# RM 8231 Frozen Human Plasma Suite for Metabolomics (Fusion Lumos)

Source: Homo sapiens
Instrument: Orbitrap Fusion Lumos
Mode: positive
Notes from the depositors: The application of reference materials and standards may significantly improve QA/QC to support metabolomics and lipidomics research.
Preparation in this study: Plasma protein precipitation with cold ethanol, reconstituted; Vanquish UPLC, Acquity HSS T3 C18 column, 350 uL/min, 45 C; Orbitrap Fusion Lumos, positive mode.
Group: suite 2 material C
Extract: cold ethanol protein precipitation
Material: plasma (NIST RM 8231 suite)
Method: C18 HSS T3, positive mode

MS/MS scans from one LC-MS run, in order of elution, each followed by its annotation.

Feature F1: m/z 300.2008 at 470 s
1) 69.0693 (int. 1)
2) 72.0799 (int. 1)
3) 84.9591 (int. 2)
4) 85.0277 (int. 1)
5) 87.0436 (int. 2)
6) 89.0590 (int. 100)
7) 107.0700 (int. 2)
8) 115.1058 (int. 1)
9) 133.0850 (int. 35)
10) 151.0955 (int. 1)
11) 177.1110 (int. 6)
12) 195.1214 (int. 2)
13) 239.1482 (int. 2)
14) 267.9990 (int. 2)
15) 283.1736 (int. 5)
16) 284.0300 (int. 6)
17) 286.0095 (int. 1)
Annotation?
[M+NH4]+ of C12H26O7: Hexaethylene glycol, OCCOCCOCCOCCOCCOCCO. Likely class: Organooxygen compounds. Confidence 0.93.
Peaks:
283.1736 C12H27O7+ (NH3 lost)
133.0850 C6H13O3+ (*CCOCCOCCO)
89.0590 C4H9O2+ (*CCOCCO)
Candidates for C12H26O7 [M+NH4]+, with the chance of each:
Hexaethylene glycol, OCCOCCOCCOCCOCCOCCO, p=0.93
none of these, p=0.07

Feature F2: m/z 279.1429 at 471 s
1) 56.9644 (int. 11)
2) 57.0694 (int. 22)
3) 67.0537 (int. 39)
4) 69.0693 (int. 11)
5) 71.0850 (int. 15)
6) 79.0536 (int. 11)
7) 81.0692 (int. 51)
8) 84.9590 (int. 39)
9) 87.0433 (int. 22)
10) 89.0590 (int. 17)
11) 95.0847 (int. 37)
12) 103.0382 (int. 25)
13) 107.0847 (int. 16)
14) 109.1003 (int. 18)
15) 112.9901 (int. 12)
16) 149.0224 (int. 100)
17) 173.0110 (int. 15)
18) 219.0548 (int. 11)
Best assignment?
Composition C12H23O7+; not identified further. Another ion of the same compound would help confirm this. Confidence 0.95.
Peaks:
149.0224 C8H5O3+
109.1003 C8H13+
107.0847 C8H11+
103.0382 C4H7O3+
95.0847 C7H11+
89.0590 C4H9O2+
87.0433 C4H7O2+
81.0692 C6H9+
79.0536 C6H7+
71.0850 C5H11+
69.0693 C5H9+
67.0537 C5H7+
57.0694 C4H9+

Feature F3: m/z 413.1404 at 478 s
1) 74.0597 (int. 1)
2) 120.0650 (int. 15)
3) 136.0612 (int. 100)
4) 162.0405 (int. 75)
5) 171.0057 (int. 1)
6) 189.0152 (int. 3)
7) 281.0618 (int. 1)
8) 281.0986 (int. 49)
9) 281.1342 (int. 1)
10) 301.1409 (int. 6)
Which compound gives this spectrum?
[M+H]+, C15H20N6O8, CC(O)C(NC(=O)Nc1ncnc2c1ncn2C1OC(CO)C(O)C1O)C(=O)O, N6-Threonylcarbamoyladenosine [level 2]. Compound class: Purine nucleosides.
Peaks:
281.0986 C12H15N3O5+•
162.0405 C6H4N5O+
136.0612 C5H6N5+ protonated adenine
120.0650 C4H10NO3+ (*NC(C(=O)O)C(C)O)
74.0597 C3H8NO+

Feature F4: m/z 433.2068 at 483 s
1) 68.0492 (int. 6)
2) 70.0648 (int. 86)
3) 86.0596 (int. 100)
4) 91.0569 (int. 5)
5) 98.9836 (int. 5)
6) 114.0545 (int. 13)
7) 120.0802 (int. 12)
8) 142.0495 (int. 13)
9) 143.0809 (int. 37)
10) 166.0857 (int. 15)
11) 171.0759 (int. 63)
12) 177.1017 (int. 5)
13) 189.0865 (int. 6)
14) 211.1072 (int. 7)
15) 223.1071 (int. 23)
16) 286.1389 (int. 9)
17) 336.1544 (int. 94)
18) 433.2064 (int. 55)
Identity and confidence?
Likely formula C21H28N4O6 ([M+H]+, ion C21H29N4O6+). Confidence 0.99.
Peaks:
433.2064 C21H29N4O6+ (precursor)
336.1544 C18H24O6+•
223.1071 C11H15N2O3+
211.1072 C10H15N2O3+
189.0865 C7H13N2O4+
177.1017 C10H13N2O+
171.0759 C7H11N2O3+
166.0857 C9H12NO2+
143.0809 C6H11N2O2+
142.0495 C6H8NO3+
120.0802 C8H10N+
114.0545 C5H8NO2+
86.0596 C4H8NO+
70.0648 C4H8N+
68.0492 C4H6N+
Candidates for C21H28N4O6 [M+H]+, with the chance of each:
O=C(CNC(=O)C1CC(O)CN1C(=O)C1CCCN1)NC(Cc1ccccc1)C(=O)O (in silico), p=0.21
none of these, p=0.79

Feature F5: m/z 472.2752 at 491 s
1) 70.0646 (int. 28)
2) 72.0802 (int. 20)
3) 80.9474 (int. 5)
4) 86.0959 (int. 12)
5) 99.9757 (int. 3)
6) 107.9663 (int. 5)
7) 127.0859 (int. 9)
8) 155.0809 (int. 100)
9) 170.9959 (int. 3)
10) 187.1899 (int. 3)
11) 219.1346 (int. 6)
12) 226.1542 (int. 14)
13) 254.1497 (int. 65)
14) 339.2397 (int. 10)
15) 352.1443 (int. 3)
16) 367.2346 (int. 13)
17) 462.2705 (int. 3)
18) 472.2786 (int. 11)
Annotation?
Likely formula C21H37N5O7 ([M+H]+, ion C21H38N5O7+). Likely class: Polypeptides. Confidence 0.98.
Peaks:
472.2786 C21H38N5O7+ (precursor)
339.2397 C20H29N5+•
254.1497 C14H22O4+•
226.1542 C11H20N3O2+
155.0809 C7H11N2O2+
127.0859 C6H11N2O+
86.0959 C5H12N+
72.0802 C4H10N+
70.0646 C4H8N+
Candidates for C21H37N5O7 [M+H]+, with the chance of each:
CCC(C)C(NC(=O)C(NC(=O)CNC(=O)C1CCCN1)C(C)C)C(=O)NC(CO)C(=O)O (in silico), p=0.10
CC(C)CC(NC(=O)C(NC(=O)CNC(=O)C1CCCN1)C(C)C)C(=O)NC(CO)C(=O)O (in silico), p=0.04
none of these, p=0.86

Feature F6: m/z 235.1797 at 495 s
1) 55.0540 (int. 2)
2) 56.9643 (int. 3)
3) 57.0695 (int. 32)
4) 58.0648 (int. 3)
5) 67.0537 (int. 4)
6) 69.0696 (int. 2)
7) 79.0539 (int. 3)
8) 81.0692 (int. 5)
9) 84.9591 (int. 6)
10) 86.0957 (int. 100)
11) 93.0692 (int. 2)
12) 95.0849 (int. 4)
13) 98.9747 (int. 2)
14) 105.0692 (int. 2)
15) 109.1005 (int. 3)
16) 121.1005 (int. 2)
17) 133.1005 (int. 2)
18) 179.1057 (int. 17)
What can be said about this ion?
Likely formula C14H22N2O ([M+H]+, ion C14H23N2O+). Confidence 0.94.
Peaks:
95.0849 C7H11+
86.0957 C5H12N+
81.0692 C6H9+
57.0695 C4H9+

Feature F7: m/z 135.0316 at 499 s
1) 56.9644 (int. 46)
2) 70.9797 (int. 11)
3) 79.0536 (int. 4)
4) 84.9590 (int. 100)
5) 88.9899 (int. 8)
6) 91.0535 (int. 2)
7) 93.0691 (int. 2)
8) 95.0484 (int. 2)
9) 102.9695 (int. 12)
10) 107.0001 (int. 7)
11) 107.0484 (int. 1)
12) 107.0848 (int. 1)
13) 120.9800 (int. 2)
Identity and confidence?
Not annotated.

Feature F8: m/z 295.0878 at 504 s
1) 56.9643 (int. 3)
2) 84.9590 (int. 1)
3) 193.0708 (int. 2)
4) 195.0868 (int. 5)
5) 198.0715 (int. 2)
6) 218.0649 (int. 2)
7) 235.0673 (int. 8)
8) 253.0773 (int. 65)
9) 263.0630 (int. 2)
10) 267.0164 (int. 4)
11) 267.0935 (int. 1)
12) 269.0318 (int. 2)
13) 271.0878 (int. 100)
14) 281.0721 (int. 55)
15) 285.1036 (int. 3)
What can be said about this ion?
Not annotated.

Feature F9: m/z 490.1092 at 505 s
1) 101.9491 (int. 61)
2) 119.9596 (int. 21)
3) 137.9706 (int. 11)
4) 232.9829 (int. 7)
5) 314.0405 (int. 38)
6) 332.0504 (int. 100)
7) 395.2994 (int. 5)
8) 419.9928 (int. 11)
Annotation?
Unassigned.

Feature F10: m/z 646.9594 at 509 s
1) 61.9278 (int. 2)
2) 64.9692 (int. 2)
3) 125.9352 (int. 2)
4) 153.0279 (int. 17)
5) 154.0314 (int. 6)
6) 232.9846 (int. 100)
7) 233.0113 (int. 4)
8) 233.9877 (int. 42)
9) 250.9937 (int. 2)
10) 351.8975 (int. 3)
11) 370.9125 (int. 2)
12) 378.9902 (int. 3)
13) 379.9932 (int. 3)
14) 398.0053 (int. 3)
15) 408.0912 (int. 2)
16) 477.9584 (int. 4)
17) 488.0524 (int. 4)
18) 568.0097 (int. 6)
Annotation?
Unassigned.

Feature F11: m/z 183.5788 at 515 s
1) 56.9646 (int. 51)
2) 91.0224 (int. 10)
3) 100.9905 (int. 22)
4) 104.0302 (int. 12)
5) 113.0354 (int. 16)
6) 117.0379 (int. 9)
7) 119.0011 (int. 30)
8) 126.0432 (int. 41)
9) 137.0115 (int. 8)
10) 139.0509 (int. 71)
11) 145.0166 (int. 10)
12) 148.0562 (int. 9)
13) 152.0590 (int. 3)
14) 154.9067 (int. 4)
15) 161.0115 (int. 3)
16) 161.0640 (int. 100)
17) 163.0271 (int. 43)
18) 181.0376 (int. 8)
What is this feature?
Unknown.

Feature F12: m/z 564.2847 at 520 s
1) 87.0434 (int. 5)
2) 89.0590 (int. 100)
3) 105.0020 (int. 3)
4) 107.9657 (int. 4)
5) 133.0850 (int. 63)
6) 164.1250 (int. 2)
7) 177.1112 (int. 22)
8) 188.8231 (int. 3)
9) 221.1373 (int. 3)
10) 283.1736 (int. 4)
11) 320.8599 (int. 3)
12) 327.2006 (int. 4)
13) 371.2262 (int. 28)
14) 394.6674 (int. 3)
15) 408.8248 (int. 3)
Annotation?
Likely formula C22H42O15 ([M+NH4]+, ion C22H46NO15+). Likely class: Organooxygen compounds. Confidence 0.99.
Peaks:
177.1112 C8H17O4+
133.0850 C6H13O3+
89.0590 C4H9O2+
87.0434 C4H7O2+
Candidates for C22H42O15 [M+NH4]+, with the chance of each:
O=C(O)C1OC(OCCOCCOCCOCCOCCOCCOCCOCCO)C(O)C(O)C1O (in silico), p=0.16
none of these, p=0.84

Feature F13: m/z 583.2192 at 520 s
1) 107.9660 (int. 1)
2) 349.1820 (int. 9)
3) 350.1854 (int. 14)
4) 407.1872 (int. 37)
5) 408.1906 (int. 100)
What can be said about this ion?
No annotation.

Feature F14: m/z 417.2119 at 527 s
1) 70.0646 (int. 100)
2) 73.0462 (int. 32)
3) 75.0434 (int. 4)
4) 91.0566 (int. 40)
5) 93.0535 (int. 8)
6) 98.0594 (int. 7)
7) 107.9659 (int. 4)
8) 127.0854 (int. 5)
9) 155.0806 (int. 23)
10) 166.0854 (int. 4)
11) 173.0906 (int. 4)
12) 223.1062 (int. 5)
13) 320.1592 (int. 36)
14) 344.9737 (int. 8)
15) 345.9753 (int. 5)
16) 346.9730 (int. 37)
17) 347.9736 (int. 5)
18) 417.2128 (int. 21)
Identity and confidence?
Likely formula C21H28N4O5 ([M+H]+, ion C21H29N4O5+). Likely class: Polypeptides. Confidence 1.00.
Peaks:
417.2128 C21H29N4O5+ (precursor)
223.1062 C11H15N2O3+
155.0806 C7H11N2O2+
127.0854 C6H11N2O+
98.0594 C5H8NO+
93.0535 C3H9O3+
75.0434 C3H7O2+
70.0646 C4H8N+
Candidates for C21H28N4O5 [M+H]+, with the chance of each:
O=C(CNC(=O)C1CCCN1C(=O)C1CCCN1)NC(Cc1ccccc1)C(=O)O (in silico), p=0.21
none of these, p=0.79

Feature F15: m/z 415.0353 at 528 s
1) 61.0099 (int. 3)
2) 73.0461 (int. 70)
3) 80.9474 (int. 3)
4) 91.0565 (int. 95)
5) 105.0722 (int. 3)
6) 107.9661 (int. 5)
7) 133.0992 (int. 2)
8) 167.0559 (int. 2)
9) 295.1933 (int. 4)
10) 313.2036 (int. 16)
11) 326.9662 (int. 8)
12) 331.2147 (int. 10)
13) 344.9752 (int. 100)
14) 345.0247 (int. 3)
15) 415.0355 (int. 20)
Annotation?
No confident match or formula.

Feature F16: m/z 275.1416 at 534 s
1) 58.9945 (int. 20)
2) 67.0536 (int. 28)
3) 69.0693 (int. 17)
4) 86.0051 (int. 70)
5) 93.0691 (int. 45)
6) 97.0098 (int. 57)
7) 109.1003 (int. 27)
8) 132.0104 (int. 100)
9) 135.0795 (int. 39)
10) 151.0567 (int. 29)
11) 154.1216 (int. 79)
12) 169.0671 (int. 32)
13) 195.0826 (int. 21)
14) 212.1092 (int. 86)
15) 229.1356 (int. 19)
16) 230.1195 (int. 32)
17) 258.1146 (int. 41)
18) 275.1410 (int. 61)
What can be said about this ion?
Likely formula C12H22N2O3S ([M+H]+, ion C12H23N2O3S+). Likely class: Carboxylic acids and derivatives. Confidence 0.80.
Peaks:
275.1410 C12H23N2O3S+ (precursor)
258.1146 C12H20NO3S+ (NH3 lost)
230.1195 C11H20NO2S+ (CH3NO lost)
229.1356 C11H21N2OS+ (CH2O2 lost)
212.1092 C11H18NOS+ (CH5NO2 lost)
195.0826 C11H15OS+ (CH8N2O2 lost)
169.0671 C9H13OS+
154.1216 C9H16NO+
151.0567 C9H11S+
135.0795 C9H11O+
132.0104 C4H6NO2S+
109.1003 C8H13+
97.0098 C5H5S+
93.0691 C7H9+
86.0051 C3H4NS+
69.0693 C5H9+
67.0536 C5H7+
58.9945 C2H3S+
Candidates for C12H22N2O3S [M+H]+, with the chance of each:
NC(=O)CCCCCCCC1NC(C(=O)O)CS1 (in silico), p=0.13
none of these, p=0.87

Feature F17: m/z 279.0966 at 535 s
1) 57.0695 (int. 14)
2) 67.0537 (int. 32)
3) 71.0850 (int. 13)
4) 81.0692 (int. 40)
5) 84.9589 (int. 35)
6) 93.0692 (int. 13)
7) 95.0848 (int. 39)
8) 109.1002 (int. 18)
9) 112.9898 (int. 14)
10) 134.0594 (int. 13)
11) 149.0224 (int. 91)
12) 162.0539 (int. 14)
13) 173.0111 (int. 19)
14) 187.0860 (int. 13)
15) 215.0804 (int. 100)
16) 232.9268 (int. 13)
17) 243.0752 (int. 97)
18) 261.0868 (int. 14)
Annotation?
Best ion formula, uncertain: C13H15N2O5+. Confidence 0.69.
Peaks:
243.0752 C13H11N2O3+ (2 H2O lost)
215.0804 C12H11N2O2+ (CH2O2 + H2O lost)
187.0860 C11H11N2O+ (C2H4O4 lost)
162.0539 C9H8NO2+
149.0224 C8H5O3+
134.0594 C8H8NO+
95.0848 C7H11+
93.0692 C7H9+
81.0692 C6H9+
71.0850 C5H11+
67.0537 C5H7+
57.0695 C4H9+

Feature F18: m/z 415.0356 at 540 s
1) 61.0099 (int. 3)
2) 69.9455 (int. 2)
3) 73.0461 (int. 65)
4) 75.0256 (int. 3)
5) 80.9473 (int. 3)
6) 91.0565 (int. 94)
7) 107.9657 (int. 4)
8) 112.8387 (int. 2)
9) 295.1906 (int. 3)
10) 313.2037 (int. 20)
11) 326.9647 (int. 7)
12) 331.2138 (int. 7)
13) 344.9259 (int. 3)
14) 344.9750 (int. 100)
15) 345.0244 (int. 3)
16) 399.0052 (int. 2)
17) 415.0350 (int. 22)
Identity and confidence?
Unassigned.

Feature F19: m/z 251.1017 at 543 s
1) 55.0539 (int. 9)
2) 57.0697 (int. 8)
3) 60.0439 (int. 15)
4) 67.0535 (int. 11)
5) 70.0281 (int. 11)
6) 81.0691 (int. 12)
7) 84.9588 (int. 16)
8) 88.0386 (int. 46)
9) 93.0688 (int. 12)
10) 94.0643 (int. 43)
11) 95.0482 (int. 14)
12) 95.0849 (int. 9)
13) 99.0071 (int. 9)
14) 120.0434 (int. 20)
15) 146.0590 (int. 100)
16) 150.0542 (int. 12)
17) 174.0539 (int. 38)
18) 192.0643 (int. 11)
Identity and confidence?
C12H14N2O4, [M+H]+: CC(=O)NC(CC(=O)c1ccccc1N)C(=O)O or an isomer (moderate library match).
Peaks:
192.0643 C10H10NO3+ (C2H5NO lost)
174.0539 C10H8NO2+ (C2H7NO2 lost)
150.0542 C8H8NO2+
146.0590 C9H8NO+
120.0434 C7H6NO+
99.0071 C4H3O3+
95.0849 C7H11+
95.0482 C6H7O+
94.0643 C6H8N+
93.0688 C7H9+
88.0386 C3H6NO2+
81.0691 C6H9+
70.0281 C3H4NO+
67.0535 C5H7+
60.0439 C2H6NO+

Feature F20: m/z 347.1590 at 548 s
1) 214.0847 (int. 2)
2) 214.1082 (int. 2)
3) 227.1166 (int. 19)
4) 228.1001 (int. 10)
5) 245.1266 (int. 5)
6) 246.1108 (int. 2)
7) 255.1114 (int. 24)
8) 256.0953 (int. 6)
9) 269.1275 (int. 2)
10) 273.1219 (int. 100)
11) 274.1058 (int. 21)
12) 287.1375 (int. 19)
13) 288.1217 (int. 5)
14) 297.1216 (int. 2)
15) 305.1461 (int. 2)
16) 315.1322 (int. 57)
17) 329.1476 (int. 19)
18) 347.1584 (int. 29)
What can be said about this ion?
Composition C18H23N2O5+; not identified further. Confidence 0.99.
Peaks:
347.1584 C18H23N2O5+ (precursor)
329.1476 C18H21N2O4+ (H2O lost)
315.1322 C17H19N2O4+ (CH4O lost)
288.1217 C16H18NO4+ (C2H5NO lost)
287.1375 C16H19N2O3+ (C2H4O2 lost)
274.1058 C15H16NO4+ (C3H7NO lost)
273.1219 C15H17N2O3+ (C3H6O2 lost)
256.0953 C15H14NO3+ (C3H9NO2 lost)
255.1114 C15H15N2O2+ (C3H8O3 lost)
245.1266 C14H17N2O2+
228.1001 C14H14NO2+
227.1166 C14H15N2O+

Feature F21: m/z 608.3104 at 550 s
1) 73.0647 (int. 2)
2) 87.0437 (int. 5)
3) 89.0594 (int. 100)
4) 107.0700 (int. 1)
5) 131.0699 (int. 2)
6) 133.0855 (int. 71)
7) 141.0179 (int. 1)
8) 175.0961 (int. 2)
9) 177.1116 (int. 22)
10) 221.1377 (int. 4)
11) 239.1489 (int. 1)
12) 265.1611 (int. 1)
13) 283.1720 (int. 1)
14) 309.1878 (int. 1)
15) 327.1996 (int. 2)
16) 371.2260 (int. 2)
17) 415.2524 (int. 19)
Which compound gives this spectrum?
Likely formula C24H46O16 ([M+NH4]+, ion C24H50NO16+). Likely class: Organooxygen compounds. Confidence 0.96.
Peaks:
415.2524 C21H37NO7+•
221.1377 C10H21O5+
177.1116 C8H17O4+
133.0855 C6H13O3+
89.0594 C4H9O2+
87.0437 C4H7O2+
Candidates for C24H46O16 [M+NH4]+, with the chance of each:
O=C(O)C1OC(OCCOCCOCCOCCOCCOCCOCCOCCOCCO)C(O)C(O)C1O (in silico), p=0.12
none of these, p=0.88

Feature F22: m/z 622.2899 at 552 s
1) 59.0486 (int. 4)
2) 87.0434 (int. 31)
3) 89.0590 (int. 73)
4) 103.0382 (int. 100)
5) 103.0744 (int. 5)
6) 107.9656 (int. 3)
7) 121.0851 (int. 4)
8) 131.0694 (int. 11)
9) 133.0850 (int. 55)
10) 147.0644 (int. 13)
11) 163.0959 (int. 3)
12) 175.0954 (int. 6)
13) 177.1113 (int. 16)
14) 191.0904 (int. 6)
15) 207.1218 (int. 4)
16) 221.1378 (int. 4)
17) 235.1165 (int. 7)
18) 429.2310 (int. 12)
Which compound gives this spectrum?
Likely formula C24H44O17 ([M+NH4]+, ion C24H48NO17+). Likely class: Organooxygen compounds. Confidence 0.97.
Peaks:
429.2310 C18H37O11+
235.1165 C10H19O6+
191.0904 C8H15O5+
177.1113 C8H17O4+
175.0954 C8H15O4+
147.0644 C6H11O4+
133.0850 C6H13O3+
131.0694 C6H11O3+
103.0744 C5H11O2+
103.0382 C4H7O3+
89.0590 C4H9O2+
87.0434 C4H7O2+
59.0486 C3H7O+
Candidates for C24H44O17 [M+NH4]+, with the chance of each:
O=C(COCCOCCOCCOCCOCCOCCOCCOCCO)OC1OC(C(=O)O)C(O)C(O)C1O (in silico), p=0.14
none of these, p=0.86

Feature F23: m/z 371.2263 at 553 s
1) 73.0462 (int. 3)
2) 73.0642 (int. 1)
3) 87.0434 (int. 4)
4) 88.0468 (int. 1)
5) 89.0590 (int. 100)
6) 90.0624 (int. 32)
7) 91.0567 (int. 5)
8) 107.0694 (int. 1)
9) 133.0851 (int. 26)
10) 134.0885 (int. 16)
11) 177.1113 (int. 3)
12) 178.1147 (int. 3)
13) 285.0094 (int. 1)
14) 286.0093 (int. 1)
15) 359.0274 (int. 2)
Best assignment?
[M+H]+ of C16H34O9: Octaethylene glycol, OCCOCCOCCOCCOCCOCCOCCOCCO. Likely class: Organooxygen compounds. Confidence 0.90.
Peaks:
133.0851 C6H13O3+ (*CCOCCOCCO)
89.0590 C4H9O2+ (*CCOCCO)
Candidates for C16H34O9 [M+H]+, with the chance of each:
Octaethylene glycol, OCCOCCOCCOCCOCCOCCOCCOCCO, p=0.90
none of these, p=0.10

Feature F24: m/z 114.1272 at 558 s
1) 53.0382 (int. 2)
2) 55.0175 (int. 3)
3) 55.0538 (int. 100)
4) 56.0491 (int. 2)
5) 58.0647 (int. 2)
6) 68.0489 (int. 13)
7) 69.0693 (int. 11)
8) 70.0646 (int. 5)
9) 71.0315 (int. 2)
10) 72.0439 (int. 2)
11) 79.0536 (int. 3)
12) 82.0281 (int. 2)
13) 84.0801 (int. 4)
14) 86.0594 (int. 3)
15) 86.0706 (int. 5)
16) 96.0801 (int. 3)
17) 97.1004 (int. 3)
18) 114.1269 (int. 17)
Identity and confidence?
Composition C7H16N+; not identified further. Confidence 1.00.
Peaks:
114.1269 C7H16N+ (precursor)
84.0801 C5H10N+ (C2H6 lost)
70.0646 C4H8N+ (C3H8 lost)
69.0693 C5H9+ (C2H7N lost)
55.0538 C4H7+ (C3H9N lost)

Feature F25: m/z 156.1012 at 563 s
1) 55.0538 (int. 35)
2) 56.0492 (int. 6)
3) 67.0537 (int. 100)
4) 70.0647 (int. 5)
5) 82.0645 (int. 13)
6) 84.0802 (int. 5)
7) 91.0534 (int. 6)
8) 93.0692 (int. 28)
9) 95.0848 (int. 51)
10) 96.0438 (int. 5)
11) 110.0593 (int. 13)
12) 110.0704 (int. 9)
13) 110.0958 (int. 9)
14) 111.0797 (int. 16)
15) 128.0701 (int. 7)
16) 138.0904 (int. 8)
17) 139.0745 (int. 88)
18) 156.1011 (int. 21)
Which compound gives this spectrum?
Composition C8H14NO2+; not identified further. Confidence 0.99.
Peaks:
156.1011 C8H14NO2+ (precursor)
139.0745 C8H11O2+ (NH3 lost)
138.0904 C8H12NO+ (H2O lost)
128.0701 C6H10NO2+ (C2H4 lost)
111.0797 C7H11O+ (CH3NO lost)
110.0958 C7H12N+ (CH2O2 lost)
110.0593 C6H8NO+ (C2H6O lost)
96.0438 C5H6NO+ (C3H8O lost)
95.0848 C7H11+ (CH3NO2 lost)
93.0692 C7H9+ (CH5NO2 lost)
91.0534 C7H7+ (CH7NO2 lost)
84.0802 C5H10N+ (C3H4O2 lost)
82.0645 C5H8N+ (C3H6O2 lost)
70.0647 C4H8N+ (C4H6O2 lost)
67.0537 C5H7+ (C3H7NO2 lost)
56.0492 C3H6N+
55.0538 C4H7+

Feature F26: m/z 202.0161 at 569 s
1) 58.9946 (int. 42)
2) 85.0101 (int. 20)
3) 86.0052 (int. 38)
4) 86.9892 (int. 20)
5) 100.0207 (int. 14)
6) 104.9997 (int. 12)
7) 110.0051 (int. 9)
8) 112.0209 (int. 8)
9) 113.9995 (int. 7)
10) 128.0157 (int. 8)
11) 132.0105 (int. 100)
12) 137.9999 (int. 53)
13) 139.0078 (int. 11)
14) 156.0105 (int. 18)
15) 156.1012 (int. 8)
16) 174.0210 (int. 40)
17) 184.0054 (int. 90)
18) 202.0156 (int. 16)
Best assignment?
Composition C7H8NO4S+; not identified further. Confidence 0.99.
Peaks:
202.0156 C7H8NO4S+ (precursor)
184.0054 C7H6NO3S+ (H2O lost)
174.0210 C6H8NO3S+ (CO lost)
156.0105 C6H6NO2S+ (CH2O2 lost)
139.0078 C6H5NOS+•
137.9999 C6H4NOS+ (CH2O2 + H2O lost)
132.0105 C4H6NO2S+ (C3H2O2 lost)
128.0157 C5H6NOS+ (C2H2O3 lost)
113.9995 C4H4NOS+ (C3H4O3 lost)
112.0209 C5H6NS+ (C2H2O4 lost)
110.0051 C5H4NS+ (C2H4O4 lost)
104.9997 C3H5O2S+ (C4H3NO2 lost)
100.0207 C4H6NS+
86.9892 C3H3OS+
86.0052 C3H4NS+
85.0101 C4H5S+
58.9946 C2H3S+

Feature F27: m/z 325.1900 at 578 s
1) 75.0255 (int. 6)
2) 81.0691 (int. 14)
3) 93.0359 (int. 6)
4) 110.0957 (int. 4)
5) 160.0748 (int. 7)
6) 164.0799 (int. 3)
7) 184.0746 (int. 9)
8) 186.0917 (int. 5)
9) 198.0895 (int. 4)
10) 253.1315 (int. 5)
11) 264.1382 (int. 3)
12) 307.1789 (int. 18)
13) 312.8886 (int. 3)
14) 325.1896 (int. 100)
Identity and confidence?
Level 3: C20H24N2O2 | [M+H]+ | Quinidine or isomer | C=CC1CN2CCC1CC2C(O)c1ccnc2ccc(OC)cc12. Belongs to Alkaloids and derivatives > Cinchona alkaloids.
Peaks:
325.1896 C20H25N2O2+ (precursor)
307.1789 C20H23N2O+ (H2O lost)
253.1315 C16H17N2O+ (C4H8O lost)
198.0895 C13H12NO+
184.0746 C12H10NO+
160.0748 C10H10NO+
110.0957 C7H12N+
81.0691 C6H9+

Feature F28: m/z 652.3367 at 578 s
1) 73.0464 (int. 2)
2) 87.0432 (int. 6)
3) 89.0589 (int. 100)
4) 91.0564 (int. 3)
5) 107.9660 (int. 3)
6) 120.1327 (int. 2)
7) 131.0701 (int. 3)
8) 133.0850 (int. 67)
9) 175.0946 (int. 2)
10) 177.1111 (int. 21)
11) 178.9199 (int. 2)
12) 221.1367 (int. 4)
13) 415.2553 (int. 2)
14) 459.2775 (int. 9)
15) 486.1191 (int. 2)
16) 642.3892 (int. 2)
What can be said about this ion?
Likely formula C26H50O17 ([M+NH4]+, ion C26H54NO17+). Likely class: Organooxygen compounds. Confidence 0.97.
Peaks:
459.2775 C20H43O11+
177.1111 C8H17O4+
133.0850 C6H13O3+
89.0589 C4H9O2+
87.0432 C4H7O2+
Candidates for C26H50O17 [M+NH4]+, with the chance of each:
O=C(O)C1OC(OCCOCCOCCOCCOCCOCCOCCOCCOCCOCCO)C(O)C(O)C1O (in silico), p=0.15
none of these, p=0.85

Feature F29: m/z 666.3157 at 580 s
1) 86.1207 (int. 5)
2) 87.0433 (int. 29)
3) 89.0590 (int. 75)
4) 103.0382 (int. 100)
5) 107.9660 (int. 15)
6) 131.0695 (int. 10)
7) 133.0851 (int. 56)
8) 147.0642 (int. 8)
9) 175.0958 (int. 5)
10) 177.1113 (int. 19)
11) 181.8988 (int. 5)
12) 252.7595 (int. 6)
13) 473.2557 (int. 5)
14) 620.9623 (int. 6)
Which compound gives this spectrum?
Likely formula C26H48O18 ([M+NH4]+, ion C26H52NO18+). Likely class: Organooxygen compounds. Confidence 0.96.
Peaks:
473.2557 C20H41O12+
177.1113 C8H17O4+
175.0958 C8H15O4+
147.0642 C6H11O4+
133.0851 C6H13O3+
131.0695 C6H11O3+
103.0382 C4H7O3+
89.0590 C4H9O2+
87.0433 C4H7O2+
Candidates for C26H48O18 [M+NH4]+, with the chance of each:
O=C(COCCOCCOCCOCCOCCOCCOCCOCCOCCO)OC1OC(C(=O)O)C(O)C(O)C1O (in silico), p=0.09
O=C(O)COCCOCCOCCOCCOCCOCCOCCOCCOCCOC1OC(C(=O)O)C(O)C(O)C1O (in silico), p=0.04
none of these, p=0.87
